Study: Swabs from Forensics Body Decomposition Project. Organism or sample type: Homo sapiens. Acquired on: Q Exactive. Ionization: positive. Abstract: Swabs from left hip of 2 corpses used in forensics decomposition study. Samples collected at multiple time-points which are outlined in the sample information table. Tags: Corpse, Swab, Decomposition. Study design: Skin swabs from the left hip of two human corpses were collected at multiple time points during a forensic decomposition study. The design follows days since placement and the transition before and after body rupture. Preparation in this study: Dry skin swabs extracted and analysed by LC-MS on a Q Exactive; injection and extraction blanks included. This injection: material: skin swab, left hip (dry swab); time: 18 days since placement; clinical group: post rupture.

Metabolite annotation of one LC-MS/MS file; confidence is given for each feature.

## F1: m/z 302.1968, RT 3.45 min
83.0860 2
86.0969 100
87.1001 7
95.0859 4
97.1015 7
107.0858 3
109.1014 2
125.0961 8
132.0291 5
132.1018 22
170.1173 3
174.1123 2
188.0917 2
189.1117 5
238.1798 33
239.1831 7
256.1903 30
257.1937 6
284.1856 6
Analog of 3-hydroxypentanoyl leucine (CCC(O)CC(=O)NC(CC(C)C)C(=O)O); mass difference +70.0419, +C4H6O. (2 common, 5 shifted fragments) So [M+H]+ of C15H27NO5. The scaffold is a hypothesis.
Peaks: 284.1856: C15H26NO4+ (H2O lost); 256.1903: C14H26NO3+ (CH2O2 lost); 238.1798: C14H24NO2+ (CH2O2 + H2O lost); 170.1173: C9H16NO2+; 132.1018: C6H14NO2+; 125.0961: C8H13O+; 86.0969: C5H12N+

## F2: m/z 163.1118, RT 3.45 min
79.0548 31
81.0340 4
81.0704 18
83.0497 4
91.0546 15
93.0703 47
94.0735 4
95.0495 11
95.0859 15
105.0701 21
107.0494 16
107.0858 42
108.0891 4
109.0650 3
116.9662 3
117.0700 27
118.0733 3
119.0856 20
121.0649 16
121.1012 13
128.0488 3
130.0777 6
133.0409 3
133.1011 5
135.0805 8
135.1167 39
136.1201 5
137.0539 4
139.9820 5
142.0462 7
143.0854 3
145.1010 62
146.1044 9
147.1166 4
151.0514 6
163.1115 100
The ion is C11H15O+.
Peaks: 163.1115: precursor; 145.1010: C11H13+ (H2O lost); 135.1167: C10H15+ (CO lost); 135.0805: C9H11O+ (C2H4 lost); 133.1011: C10H13+ (CH2O lost); 121.0649: C8H9O+ (C3H6 lost); 119.0856: C9H11+ (C2H4O lost); 117.0700: C9H9+ (C2H6O lost); 109.0650: C7H9O+ (C4H6 lost); 107.0858: C8H11+ (C3H4O lost); 107.0494: C7H7O+ (C4H8 lost); 105.0701: C8H9+ (C3H6O lost); 95.0859: C7H11+ (C4H4O lost); 95.0495: C6H7O+ (C5H8 lost); 93.0703: C7H9+ (C4H6O lost); 91.0546: C7H7+ (C4H8O lost); 83.0497: C5H7O+ (C6H8 lost); 81.0704: C6H9+ (C5H6O lost); 81.0340: C5H5O+ (C6H10 lost); 79.0548: C6H7+ (C5H8O lost)

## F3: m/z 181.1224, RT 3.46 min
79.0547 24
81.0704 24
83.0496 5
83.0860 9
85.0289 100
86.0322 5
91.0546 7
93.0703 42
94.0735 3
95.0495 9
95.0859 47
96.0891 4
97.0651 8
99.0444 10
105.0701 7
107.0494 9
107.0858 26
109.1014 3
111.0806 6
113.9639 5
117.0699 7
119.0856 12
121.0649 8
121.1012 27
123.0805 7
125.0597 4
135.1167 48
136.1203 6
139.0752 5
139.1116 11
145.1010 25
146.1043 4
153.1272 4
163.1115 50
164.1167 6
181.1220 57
The ion is C11H17O2+. Class: Benzofurans.
Peaks: 181.1220: precursor; 163.1115: C11H15O+ (H2O lost); 145.1010: C11H13+ (2 H2O lost); 139.1116: C9H15O+ (C2H2O lost); 139.0752: C8H11O2+ (C3H6 lost); 135.1167: C10H15+ (CH2O2 lost); 125.0597: C7H9O2+ (C4H8 lost); 123.0805: C8H11O+ (C3H6O lost); 121.0649: C8H9O+ (C3H8O lost); 119.0856: C9H11+ (C2H6O2 lost); 117.0699: C9H9+ (C2H8O2 lost); 111.0806: C7H11O+ (C4H6O lost); 107.0858: C8H11+ (C3H6O2 lost); 107.0494: C7H7O+ (C4H10O lost); 105.0701: C8H9+ (C3H8O2 lost); 99.0444: C5H7O2+ (C6H10 lost); 97.0651: C6H9O+ (C5H8O lost); 95.0859: C7H11+ (C4H6O2 lost); 95.0495: C6H7O+ (C5H10O lost); 93.0703: C7H9+ (C4H8O2 lost); 91.0546: C7H7+ (C4H10O2 lost); 85.0289: C4H5O2+ (C7H12 lost); 83.0860: C6H11+ (C5H6O2 lost); 83.0496: C5H7O+ (C6H10O lost); 81.0704: C6H9+; 79.0547: C6H7+

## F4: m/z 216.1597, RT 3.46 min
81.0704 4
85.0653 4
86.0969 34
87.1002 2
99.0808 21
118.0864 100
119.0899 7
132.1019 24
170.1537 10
Likely formula C11H21NO3 ([M+H]+, ion C11H22NO3+). Class: Carboxylic acids and derivatives.
Peaks: 170.1537: C10H20NO+ (CH2O2 lost); 132.1019: C6H14NO2+ (C5H8O lost); 118.0864: C5H12NO2+ (C6H10O lost); 99.0808: C6H11O+; 86.0969: C5H12N+; 85.0653: C5H9O+

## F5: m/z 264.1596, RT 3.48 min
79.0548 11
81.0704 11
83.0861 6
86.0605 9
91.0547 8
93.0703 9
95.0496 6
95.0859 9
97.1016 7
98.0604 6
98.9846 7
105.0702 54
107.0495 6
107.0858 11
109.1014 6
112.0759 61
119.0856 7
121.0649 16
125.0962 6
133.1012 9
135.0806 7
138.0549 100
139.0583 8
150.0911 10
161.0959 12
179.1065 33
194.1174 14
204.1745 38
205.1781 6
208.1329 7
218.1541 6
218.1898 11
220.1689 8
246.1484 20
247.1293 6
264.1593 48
The ion is C15H22NO3+.
Peaks: 264.1593: precursor; 246.1484: C15H20NO2+ (H2O lost); 220.1689: C14H22NO+ (CO2 lost); 218.1541: C14H20NO+ (CH2O2 lost); 208.1329: C12H18NO2+ (C3H4O lost); 194.1174: C11H16NO2+ (C4H6O lost); 179.1065: C11H15O2+ (C4H7NO lost); 161.0959: C11H13O+; 150.0911: C9H12NO+; 138.0549: C7H8NO2+; 135.0806: C9H11O+; 133.1012: C10H13+; 125.0962: C8H13O+; 121.0649: C8H9O+; 119.0856: C9H11+; 112.0759: C6H10NO+; 109.1014: C8H13+; 107.0858: C8H11+; 107.0495: C7H7O+; 105.0702: C8H9+; 98.0604: C5H8NO+; 97.1016: C7H13+; 95.0859: C7H11+; 95.0496: C6H7O+; 93.0703: C7H9+; 91.0547: C7H7+; 86.0605: C4H8NO+; 83.0861: C6H11+; 81.0704: C6H9+; 79.0548: C6H7+
